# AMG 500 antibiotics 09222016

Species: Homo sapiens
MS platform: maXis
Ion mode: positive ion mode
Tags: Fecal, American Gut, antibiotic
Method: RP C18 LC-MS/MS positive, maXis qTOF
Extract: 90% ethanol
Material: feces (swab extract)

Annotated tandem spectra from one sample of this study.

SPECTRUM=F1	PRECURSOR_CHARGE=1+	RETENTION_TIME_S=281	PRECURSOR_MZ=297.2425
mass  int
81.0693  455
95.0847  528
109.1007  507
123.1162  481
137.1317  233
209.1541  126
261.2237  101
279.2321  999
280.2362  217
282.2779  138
Composition C18H33O3+; not identified further. Estimated probability 1.00.
Assigned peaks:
  m/z 81.0693 C6H9+
  m/z 95.0847 C7H11+
  m/z 109.1007 C8H13+
  m/z 123.1162 C9H15+
  m/z 137.1317 C10H17+
  m/z 209.1541 C13H21O2+
  m/z 279.2321 C18H31O2+

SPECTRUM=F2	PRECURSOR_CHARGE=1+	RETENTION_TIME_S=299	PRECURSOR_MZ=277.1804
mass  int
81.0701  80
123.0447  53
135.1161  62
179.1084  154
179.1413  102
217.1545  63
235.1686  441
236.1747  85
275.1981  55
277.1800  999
Composition C17H25O3+; not identified further. Estimated probability 0.91.
Assigned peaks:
  m/z 81.0701 C6H9+
  m/z 123.0447 C7H7O2+
  m/z 135.1161 C10H15+
  m/z 235.1686 C15H23O2+
  m/z 277.1800 C17H25O3+ (precursor)

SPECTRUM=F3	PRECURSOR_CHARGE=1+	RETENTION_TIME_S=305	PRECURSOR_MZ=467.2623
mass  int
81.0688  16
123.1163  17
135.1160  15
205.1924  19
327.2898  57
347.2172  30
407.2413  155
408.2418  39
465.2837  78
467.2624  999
C23H40NaO8+; most likely C23H40O8 as [M+Na]+. No structure assigned. Estimated probability 0.92.
Assigned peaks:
  m/z 81.0688 C6H9+
  m/z 123.1163 C9H15+
  m/z 135.1160 C10H15+
  m/z 327.2898 C20H39O3+
  m/z 407.2413 C23H35O6+
  m/z 467.2624 C23H40NaO8+ (precursor)

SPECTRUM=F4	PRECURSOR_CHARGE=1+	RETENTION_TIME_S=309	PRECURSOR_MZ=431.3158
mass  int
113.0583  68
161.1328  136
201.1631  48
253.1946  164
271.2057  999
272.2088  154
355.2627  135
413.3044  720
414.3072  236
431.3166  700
C27H43O4+; most likely C27H42O4 as [M+H]+. No structure assigned. Class: Steroids and steroid derivatives. Estimated probability 0.96.
Assigned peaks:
  m/z 161.1328 C12H17+
  m/z 201.1631 C15H21+
  m/z 253.1946 C19H25+
  m/z 271.2057 C19H27O+
  m/z 355.2627 C24H35O2+
  m/z 413.3044 C27H41O3+
  m/z 431.3166 C27H43O4+ (precursor)

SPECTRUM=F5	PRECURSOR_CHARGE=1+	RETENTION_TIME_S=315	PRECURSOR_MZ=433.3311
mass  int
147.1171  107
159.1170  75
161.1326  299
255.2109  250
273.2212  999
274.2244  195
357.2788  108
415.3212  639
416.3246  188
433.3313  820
Composition C27H45O4+; not identified further. Estimated probability 1.00.
Assigned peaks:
  m/z 147.1171 C11H15+
  m/z 159.1170 C12H15+
  m/z 161.1326 C12H17+
  m/z 255.2109 C19H27+
  m/z 273.2212 C19H29O+
  m/z 357.2788 C24H37O2+
  m/z 415.3212 C27H43O3+
  m/z 433.3313 C27H45O4+ (precursor)

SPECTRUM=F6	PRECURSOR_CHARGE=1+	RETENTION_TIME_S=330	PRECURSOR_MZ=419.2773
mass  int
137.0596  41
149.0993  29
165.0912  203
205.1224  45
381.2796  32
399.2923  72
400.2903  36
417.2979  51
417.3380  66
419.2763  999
C23H40NaO5+; most likely C23H40O5 as [M+Na]+. No structure assigned. This ion alone may not settle the call. Estimated probability 0.90.
Assigned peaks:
  m/z 137.0596 C8H9O2+
  m/z 165.0912 C10H13O2+
  m/z 205.1224 C13H17O2+
  m/z 419.2763 C23H40NaO5+ (precursor)

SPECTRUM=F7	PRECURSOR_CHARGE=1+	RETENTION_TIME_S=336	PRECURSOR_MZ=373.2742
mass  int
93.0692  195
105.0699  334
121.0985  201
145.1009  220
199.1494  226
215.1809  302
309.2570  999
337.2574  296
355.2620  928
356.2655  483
Composition C24H37O3+; not identified further. Estimated probability 1.00.
Assigned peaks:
  m/z 93.0692 C7H9+
  m/z 105.0699 C8H9+
  m/z 145.1009 C11H13+
  m/z 309.2570 C23H33+
  m/z 355.2620 C24H35O2+

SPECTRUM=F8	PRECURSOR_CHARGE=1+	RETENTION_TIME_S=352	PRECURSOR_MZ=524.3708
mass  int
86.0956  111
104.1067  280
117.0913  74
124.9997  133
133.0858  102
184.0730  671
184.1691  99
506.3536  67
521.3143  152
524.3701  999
lysophosphatidylcholine; LPC 18:0; C26H54NO7P; [M+H]+.
Assigned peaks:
  m/z 86.0956 C5H12N+
  m/z 104.1067 C5H14NO+
  m/z 117.0913 C6H13O2+
  m/z 124.9997 C2H6O4P+
  m/z 184.0730 C5H15NO4P+
  m/z 184.1691 C11H22NO+
  m/z 524.3701 C26H55NO7P+ (precursor)

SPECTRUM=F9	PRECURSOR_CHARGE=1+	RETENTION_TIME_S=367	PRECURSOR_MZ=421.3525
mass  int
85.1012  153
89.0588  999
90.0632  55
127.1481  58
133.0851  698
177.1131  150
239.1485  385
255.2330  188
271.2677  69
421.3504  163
C23H49O6+; most likely C23H48O6 as [M+H]+. No structure assigned. Class: Organooxygen compounds. Estimated probability 0.93.
Assigned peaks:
  m/z 85.1012 C6H13+
  m/z 127.1481 C9H19+
  m/z 239.1485 C10H23O6+
  m/z 421.3504 C23H49O6+ (precursor)
Possible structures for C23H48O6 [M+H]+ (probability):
  2-[2-[2-[2-(2-tridecoxyethoxy)ethoxy]ethoxy]ethoxy]ethanol, CCCCCCCCCCCCCOCCOCCOCCOCCOCCO, p=0.46
  CC(C)CC(C)CC(C)CC(C)COCCOCCOCCOCCOCCO, p=0.04
  CC(C)CC(C)CCCC(C)CCOCCOCCOCCOCCOCCO, p=0.03
  something else, p=0.47

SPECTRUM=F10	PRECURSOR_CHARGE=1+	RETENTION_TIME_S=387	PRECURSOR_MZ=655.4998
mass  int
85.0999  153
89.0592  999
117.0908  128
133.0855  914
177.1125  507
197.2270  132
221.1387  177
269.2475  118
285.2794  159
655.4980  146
C34H71O11+; most likely C34H70O11 as [M+H]+. No structure assigned. Class: Organooxygen compounds. Estimated probability 0.96.
Assigned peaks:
  m/z 89.0592 C4H9O2+
  m/z 117.0908 C6H13O2+
  m/z 133.0855 C6H13O3+
  m/z 177.1125 C8H17O4+
  m/z 221.1387 C10H21O5+
  m/z 269.2475 C17H33O2+
  m/z 655.4980 C34H71O11+ (precursor)
Possible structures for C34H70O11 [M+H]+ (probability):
  CCCCCCCCCCCCCCOCCOCCOCCOCCOCCOCCOCCOCCOCCOCCO, p=0.47
  something else, p=0.53

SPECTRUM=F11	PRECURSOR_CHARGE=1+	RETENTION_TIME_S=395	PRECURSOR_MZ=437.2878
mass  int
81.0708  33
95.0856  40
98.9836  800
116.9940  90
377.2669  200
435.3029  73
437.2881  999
C23H42NaO6+; most likely C23H42O6 as [M+Na]+. No structure assigned. Estimated probability 0.97.
Assigned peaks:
  m/z 95.0856 C7H11+
  m/z 377.2669 C23H37O4+
  m/z 437.2881 C23H42NaO6+ (precursor)
Possible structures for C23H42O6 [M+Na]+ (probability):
  CCCCCCCCCCCCCCC(OC(C)=O)C(COC(C)=O)OC(C)=O (in silico), p=0.07
  methyl 9,10-diacetyloxyoctadecanoate, CCCCCCCCC(OC(C)=O)C(CCCCCCCC(=O)OC)OC(C)=O, p=0.05
  CCCCCCCCCCCCCC(CC(COC(C)=O)OC(C)=O)OC(C)=O (in silico), p=0.03
  something else, p=0.85

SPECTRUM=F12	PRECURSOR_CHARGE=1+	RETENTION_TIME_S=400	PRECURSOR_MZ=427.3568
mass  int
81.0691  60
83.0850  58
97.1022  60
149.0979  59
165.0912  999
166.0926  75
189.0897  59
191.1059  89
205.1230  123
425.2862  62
Composition C29H47O2+; not identified further. Class: Prenol lipids. Estimated probability 0.94.
Assigned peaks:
  m/z 81.0691 C6H9+
  m/z 83.0850 C6H11+
  m/z 165.0912 C10H13O2+
  m/z 189.0897 C12H13O2+
  m/z 191.1059 C12H15O2+
Possible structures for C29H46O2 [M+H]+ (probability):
  CC(C)=CCCC(C)=CCCC(C)CCCC1(C)CCc2c(C)c(O)c(C)c(C)c2O1, p=0.28
  something else, p=0.72
